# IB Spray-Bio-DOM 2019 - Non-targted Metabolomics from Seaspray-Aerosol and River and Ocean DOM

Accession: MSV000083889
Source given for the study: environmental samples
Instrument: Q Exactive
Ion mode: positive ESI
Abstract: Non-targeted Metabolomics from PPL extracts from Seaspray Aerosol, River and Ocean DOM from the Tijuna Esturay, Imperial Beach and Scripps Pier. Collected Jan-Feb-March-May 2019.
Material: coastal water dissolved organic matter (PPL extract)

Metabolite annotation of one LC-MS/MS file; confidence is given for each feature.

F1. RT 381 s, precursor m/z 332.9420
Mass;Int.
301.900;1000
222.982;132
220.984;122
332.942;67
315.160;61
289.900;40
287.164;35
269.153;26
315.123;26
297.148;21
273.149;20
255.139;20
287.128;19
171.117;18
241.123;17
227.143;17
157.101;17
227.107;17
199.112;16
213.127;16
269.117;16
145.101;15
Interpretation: No annotation.

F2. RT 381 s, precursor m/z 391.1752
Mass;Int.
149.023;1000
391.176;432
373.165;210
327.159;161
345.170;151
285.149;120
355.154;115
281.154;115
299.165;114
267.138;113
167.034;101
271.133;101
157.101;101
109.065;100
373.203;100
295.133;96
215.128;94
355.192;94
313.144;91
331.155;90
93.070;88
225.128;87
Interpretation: Composition C21H27O7+; not identified further. Estimated probability 1.00.
Assigned peaks: m/z 93.070 C7H9+; m/z 109.065 C7H9O+; m/z 149.023 C8H5O3+; m/z 157.101 C12H13+; m/z 167.034 C8H7O4+; m/z 215.128 C11H19O4+ loss of C10H8O3; m/z 225.128 C16H17O+ loss of C5H10O6; m/z 267.138 C18H19O2+ loss of C3H8O5; m/z 271.133 C17H19O3+ loss of C4H8O4; m/z 281.154 C19H21O2+ loss of C2H6O5; m/z 285.149 C18H21O3+ loss of C3H6O4; m/z 295.133 C19H19O3+ loss of C2H8O4; m/z 299.165 C19H23O3+ loss of C2H4O4; m/z 313.144 C19H21O4+ loss of C2H6O3; m/z 327.159 C20H23O4+ loss of CH2O2 + H2O; m/z 331.155 C19H23O5+ loss of C2H4O2; m/z 345.170 C20H25O5+ loss of CH2O2; m/z 355.154 C21H23O5+ loss of 2 H2O; m/z 373.165 C21H25O6+ loss of H2O; m/z 391.176 C21H27O7+ (precursor)

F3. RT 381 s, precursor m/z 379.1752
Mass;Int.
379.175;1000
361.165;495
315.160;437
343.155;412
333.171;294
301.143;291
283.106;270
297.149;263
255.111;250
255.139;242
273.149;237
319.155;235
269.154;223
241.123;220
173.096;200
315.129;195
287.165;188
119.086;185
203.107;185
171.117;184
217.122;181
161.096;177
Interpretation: Ion C20H27O7+, likely [M+H]+ of C20H26O7; structure open. Estimated probability 0.93.
Assigned peaks: m/z 119.086 C9H11+; m/z 161.096 C11H13O+; m/z 171.117 C13H15+; m/z 173.096 C12H13O+; m/z 203.107 C13H15O2+ loss of C7H12O5; m/z 217.122 C14H17O2+ loss of C6H10O5; m/z 241.123 C16H17O2+ loss of C4H10O5; m/z 255.139 C17H19O2+ loss of C3H8O5; m/z 269.154 C18H21O2+ loss of C2H6O5; m/z 273.149 C17H21O3+ loss of C3H6O4; m/z 287.165 C18H23O3+ loss of C2H4O4; m/z 297.149 C19H21O3+ loss of CH6O4; m/z 301.143 C18H21O4+ loss of C2H6O3; m/z 315.160 C19H23O4+ loss of CH2O2 + H2O; m/z 319.155 C18H23O5+ loss of C2H4O2; m/z 333.171 C19H25O5+ loss of CH2O2; m/z 343.155 C20H23O5+ loss of 2 H2O; m/z 361.165 C20H25O6+ loss of H2O; m/z 379.175 C20H27O7+ (precursor)

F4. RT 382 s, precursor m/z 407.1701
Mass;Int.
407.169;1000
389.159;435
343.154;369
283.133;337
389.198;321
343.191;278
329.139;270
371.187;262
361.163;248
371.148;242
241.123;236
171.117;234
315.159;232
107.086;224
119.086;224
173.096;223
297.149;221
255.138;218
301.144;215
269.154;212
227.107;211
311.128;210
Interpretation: Ion C21H27O8+, likely [M+H]+ of C21H26O8; structure open. Estimated probability 0.82.
Assigned peaks: m/z 107.086 C8H11+; m/z 119.086 C9H11+; m/z 171.117 C13H15+; m/z 173.096 C12H13O+; m/z 227.107 C15H15O2+ loss of C6H12O6; m/z 241.123 C16H17O2+ loss of C5H10O6; m/z 255.138 C17H19O2+ loss of C4H8O6; m/z 269.154 C18H21O2+ loss of C3H6O6; m/z 283.133 C18H19O3+ loss of C3H8O5; m/z 297.149 C19H21O3+ loss of C2H6O5; m/z 301.144 C18H21O4+ loss of C3H6O4; m/z 311.128 C19H19O4+ loss of C2H8O4; m/z 315.159 C19H23O4+ loss of C2H4O4; m/z 329.139 C19H21O5+ loss of C2H6O3; m/z 343.154 C20H23O5+ loss of CH2O2 + H2O; m/z 389.159 C21H25O7+ loss of H2O; m/z 407.169 C21H27O8+ (precursor)

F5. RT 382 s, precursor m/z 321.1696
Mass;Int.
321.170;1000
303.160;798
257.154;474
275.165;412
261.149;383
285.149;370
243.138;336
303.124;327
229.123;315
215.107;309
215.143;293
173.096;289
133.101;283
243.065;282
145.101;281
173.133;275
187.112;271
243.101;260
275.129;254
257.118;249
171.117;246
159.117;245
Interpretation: Ion C18H25O5+, likely [M+H]+ of C18H24O5; structure open. Estimated probability 0.87.
Assigned peaks: m/z 133.101 C10H13+ loss of C8H12O5; m/z 145.101 C11H13+ loss of C7H12O5; m/z 159.117 C12H15+ loss of C6H10O5; m/z 171.117 C13H15+ loss of C5H10O5; m/z 173.096 C12H13O+ loss of C6H12O4; m/z 173.133 C13H17+ loss of C5H8O5; m/z 187.112 C13H15O+ loss of C5H10O4; m/z 215.107 C14H15O2+ loss of C4H10O3; m/z 215.143 C15H19O+ loss of C3H6O4; m/z 229.123 C15H17O2+ loss of C3H8O3; m/z 243.101 C15H15O3+ loss of C3H10O2; m/z 243.138 C16H19O2+ loss of C2H6O3; m/z 257.118 C16H17O3+ loss of C2H8O2; m/z 257.154 C17H21O2+ loss of CH2O2 + H2O; m/z 261.149 C16H21O3+ loss of C2H4O2; m/z 275.129 C16H19O4+ loss of C2H6O; m/z 275.165 C17H23O3+ loss of CH2O2; m/z 285.149 C18H21O3+ loss of 2 H2O; m/z 303.160 C18H23O4+ loss of H2O; m/z 321.170 C18H25O5+ (precursor)

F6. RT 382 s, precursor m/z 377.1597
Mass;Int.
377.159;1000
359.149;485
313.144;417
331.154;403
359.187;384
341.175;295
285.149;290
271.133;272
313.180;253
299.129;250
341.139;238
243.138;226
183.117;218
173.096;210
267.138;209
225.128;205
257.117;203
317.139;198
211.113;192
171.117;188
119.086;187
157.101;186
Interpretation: Composition C20H25O7+; not identified further. Estimated probability 1.00.
Assigned peaks: m/z 119.086 C9H11+; m/z 157.101 C12H13+; m/z 171.117 C13H15+; m/z 173.096 C12H13O+; m/z 183.117 C14H15+ loss of C6H10O7; m/z 211.113 C15H15O+ loss of C5H10O6; m/z 225.128 C16H17O+ loss of C4H8O6; m/z 243.138 C16H19O2+ loss of C4H6O5; m/z 257.117 C16H17O3+ loss of C4H8O4; m/z 267.138 C18H19O2+ loss of C2H6O5; m/z 271.133 C17H19O3+ loss of C3H6O4; m/z 285.149 C18H21O3+ loss of C2H4O4; m/z 299.129 C18H19O4+ loss of C2H6O3; m/z 313.144 C19H21O4+ loss of CH2O2 + H2O; m/z 317.139 C18H21O5+ loss of C2H4O2; m/z 331.154 C19H23O5+ loss of CH2O2; m/z 341.139 C20H21O5+ loss of 2 H2O; m/z 359.149 C20H23O6+ loss of H2O; m/z 377.159 C20H25O7+ (precursor)

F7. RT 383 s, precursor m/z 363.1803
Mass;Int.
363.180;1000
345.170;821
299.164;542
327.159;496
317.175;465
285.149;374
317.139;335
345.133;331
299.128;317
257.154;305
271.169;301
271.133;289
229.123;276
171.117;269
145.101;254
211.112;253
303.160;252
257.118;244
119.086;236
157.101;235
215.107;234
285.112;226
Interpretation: Composition C20H27O6+; not identified further. Estimated probability 1.00.
Assigned peaks: m/z 119.086 C9H11+; m/z 145.101 C11H13+; m/z 157.101 C12H13+; m/z 171.117 C13H15+ loss of C7H12O6; m/z 211.112 C15H15O+ loss of C5H12O5; m/z 215.107 C14H15O2+ loss of C6H12O4; m/z 229.123 C15H17O2+ loss of C5H10O4; m/z 257.118 C16H17O3+ loss of C4H10O3; m/z 257.154 C17H21O2+ loss of C3H6O4; m/z 271.133 C17H19O3+ loss of C3H8O3; m/z 271.169 C18H23O2+ loss of C2H4O4; m/z 285.112 C17H17O4+ loss of C3H10O2; m/z 285.149 C18H21O3+ loss of C2H6O3; m/z 299.128 C18H19O4+ loss of C2H8O2; m/z 299.164 C19H23O3+ loss of CH2O2 + H2O; m/z 303.160 C18H23O4+ loss of C2H4O2; m/z 317.139 C18H21O5+ loss of C2H6O; m/z 317.175 C19H25O4+ loss of CH2O2; m/z 327.159 C20H23O4+ loss of 2 H2O; m/z 345.170 C20H25O5+ loss of H2O; m/z 363.180 C20H27O6+ (precursor)

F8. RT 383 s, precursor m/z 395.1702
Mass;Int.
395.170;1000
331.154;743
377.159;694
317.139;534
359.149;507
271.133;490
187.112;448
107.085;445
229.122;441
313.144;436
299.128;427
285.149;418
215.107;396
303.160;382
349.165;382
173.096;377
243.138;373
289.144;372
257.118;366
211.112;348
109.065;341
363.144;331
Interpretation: Ion C20H27O8+, likely [M+H]+ of C20H26O8; structure open. Estimated probability 0.96.
Assigned peaks: m/z 107.085 C8H11+; m/z 109.065 C7H9O+; m/z 173.096 C12H13O+; m/z 187.112 C13H15O+; m/z 211.112 C15H15O+ loss of C5H12O7; m/z 215.107 C14H15O2+ loss of C6H12O6; m/z 229.122 C15H17O2+ loss of C5H10O6; m/z 243.138 C16H19O2+ loss of C4H8O6; m/z 257.118 C16H17O3+ loss of C4H10O5; m/z 271.133 C17H19O3+ loss of C3H8O5; m/z 285.149 C18H21O3+ loss of C2H6O5; m/z 289.144 C17H21O4+ loss of C3H6O4; m/z 299.128 C18H19O4+ loss of C2H8O4; m/z 303.160 C18H23O4+ loss of C2H4O4; m/z 313.144 C19H21O4+ loss of CH6O4; m/z 317.139 C18H21O5+ loss of C2H6O3; m/z 331.154 C19H23O5+ loss of CH2O2 + H2O; m/z 349.165 C19H25O6+ loss of CH2O2; m/z 359.149 C20H23O6+ loss of 2 H2O; m/z 363.144 C19H23O7+ loss of CH4O; m/z 377.159 C20H25O7+ loss of H2O; m/z 395.170 C20H27O8+ (precursor)

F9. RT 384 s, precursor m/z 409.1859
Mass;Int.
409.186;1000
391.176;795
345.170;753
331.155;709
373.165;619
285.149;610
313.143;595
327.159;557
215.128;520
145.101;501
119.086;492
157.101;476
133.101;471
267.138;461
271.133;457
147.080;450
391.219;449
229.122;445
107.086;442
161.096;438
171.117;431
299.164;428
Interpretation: Ion C21H29O8+, likely [M+H]+ of C21H28O8; structure open. Estimated probability 0.93.
Assigned peaks: m/z 107.086 C8H11+; m/z 119.086 C9H11+; m/z 133.101 C10H13+; m/z 145.101 C11H13+; m/z 147.080 C10H11O+; m/z 157.101 C12H13+; m/z 161.096 C11H13O+; m/z 171.117 C13H15+; m/z 215.128 C11H19O4+ loss of C10H10O4; m/z 229.122 C15H17O2+ loss of C6H12O6; m/z 267.138 C18H19O2+ loss of C3H10O6; m/z 271.133 C17H19O3+ loss of C4H10O5; m/z 285.149 C18H21O3+ loss of C3H8O5; m/z 299.164 C19H23O3+ loss of C2H6O5; m/z 313.143 C19H21O4+ loss of C2H8O4; m/z 327.159 C20H23O4+ loss of CH6O4; m/z 331.155 C19H23O5+ loss of C2H6O3; m/z 345.170 C20H25O5+ loss of CH2O2 + H2O; m/z 373.165 C21H25O6+ loss of 2 H2O; m/z 391.176 C21H27O7+ loss of H2O; m/z 409.186 C21H29O8+ (precursor)

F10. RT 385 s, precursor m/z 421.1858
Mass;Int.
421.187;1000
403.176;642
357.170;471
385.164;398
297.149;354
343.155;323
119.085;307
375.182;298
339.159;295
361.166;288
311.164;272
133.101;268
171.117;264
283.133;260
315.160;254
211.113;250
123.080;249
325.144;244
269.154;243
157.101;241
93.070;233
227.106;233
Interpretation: Ion C22H29O8+, likely [M+H]+ of C22H28O8; structure open. Estimated probability 0.90.
Assigned peaks: m/z 93.070 C7H9+; m/z 119.085 C9H11+; m/z 123.080 C8H11O+; m/z 133.101 C10H13+; m/z 157.101 C12H13+; m/z 171.117 C13H15+; m/z 211.113 C15H15O+; m/z 227.106 C15H15O2+ loss of C7H14O6; m/z 269.154 C18H21O2+ loss of C4H8O6; m/z 283.133 C18H19O3+ loss of C4H10O5; m/z 297.149 C19H21O3+ loss of C3H8O5; m/z 311.164 C20H23O3+ loss of C2H6O5; m/z 315.160 C19H23O4+ loss of C3H6O4; m/z 325.144 C20H21O4+ loss of C2H8O4; m/z 339.159 C21H23O4+ loss of CH6O4; m/z 357.170 C21H25O5+ loss of CH2O2 + H2O; m/z 361.166 C20H25O6+ loss of C2H4O2; m/z 385.164 C22H25O6+ loss of 2 H2O; m/z 403.176 C22H27O7+ loss of H2O; m/z 421.187 C22H29O8+ (precursor)

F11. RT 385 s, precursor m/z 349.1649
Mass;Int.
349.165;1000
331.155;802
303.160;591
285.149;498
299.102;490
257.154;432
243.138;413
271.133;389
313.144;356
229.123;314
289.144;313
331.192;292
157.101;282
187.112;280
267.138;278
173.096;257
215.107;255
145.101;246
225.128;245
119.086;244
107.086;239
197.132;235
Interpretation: Composition C19H25O6+; not identified further. Estimated probability 0.99.
Assigned peaks: m/z 107.086 C8H11+; m/z 119.086 C9H11+; m/z 145.101 C11H13+; m/z 157.101 C12H13+ loss of C7H12O6; m/z 173.096 C12H13O+ loss of C7H12O5; m/z 187.112 C13H15O+ loss of C6H10O5; m/z 197.132 C15H17+ loss of C4H8O6; m/z 215.107 C14H15O2+ loss of C5H10O4; m/z 225.128 C16H17O+ loss of C3H8O5; m/z 229.123 C15H17O2+ loss of C4H8O4; m/z 243.138 C16H19O2+ loss of C3H6O4; m/z 257.154 C17H21O2+ loss of C2H4O4; m/z 267.138 C18H19O2+ loss of CH6O4; m/z 271.133 C17H19O3+ loss of C2H6O3; m/z 285.149 C18H21O3+ loss of CH2O2 + H2O; m/z 289.144 C17H21O4+ loss of C2H4O2; m/z 303.160 C18H23O4+ loss of CH2O2; m/z 313.144 C19H21O4+ loss of 2 H2O; m/z 331.155 C19H23O5+ loss of H2O; m/z 349.165 C19H25O6+ (precursor)

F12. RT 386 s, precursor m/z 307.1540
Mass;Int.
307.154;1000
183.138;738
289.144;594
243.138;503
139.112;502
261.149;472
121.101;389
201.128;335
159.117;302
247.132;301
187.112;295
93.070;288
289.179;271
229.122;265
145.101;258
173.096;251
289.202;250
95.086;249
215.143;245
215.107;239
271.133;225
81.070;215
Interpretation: Composition C17H23O5+; not identified further. Estimated probability 1.00.
Assigned peaks: m/z 81.070 C6H9+; m/z 93.070 C7H9+; m/z 95.086 C7H11+; m/z 121.101 C9H13+ loss of C8H10O5; m/z 139.112 C9H15O+ loss of C8H8O4; m/z 145.101 C11H13+ loss of C6H10O5; m/z 159.117 C12H15+ loss of C5H8O5; m/z 173.096 C12H13O+ loss of C5H10O4; m/z 183.138 C11H19O2+ loss of C6H4O3; m/z 187.112 C13H15O+ loss of C4H8O4; m/z 201.128 C14H17O+ loss of C3H6O4; m/z 215.107 C14H15O2+ loss of C3H8O3; m/z 215.143 C15H19O+ loss of C2H4O4; m/z 229.122 C15H17O2+ loss of C2H6O3; m/z 243.138 C16H19O2+ loss of CH2O2 + H2O; m/z 247.132 C15H19O3+ loss of C2H4O2; m/z 261.149 C16H21O3+ loss of CH2O2; m/z 271.133 C17H19O3+ loss of 2 H2O; m/z 289.144 C17H21O4+ loss of H2O; m/z 307.154 C17H23O5+ (precursor)
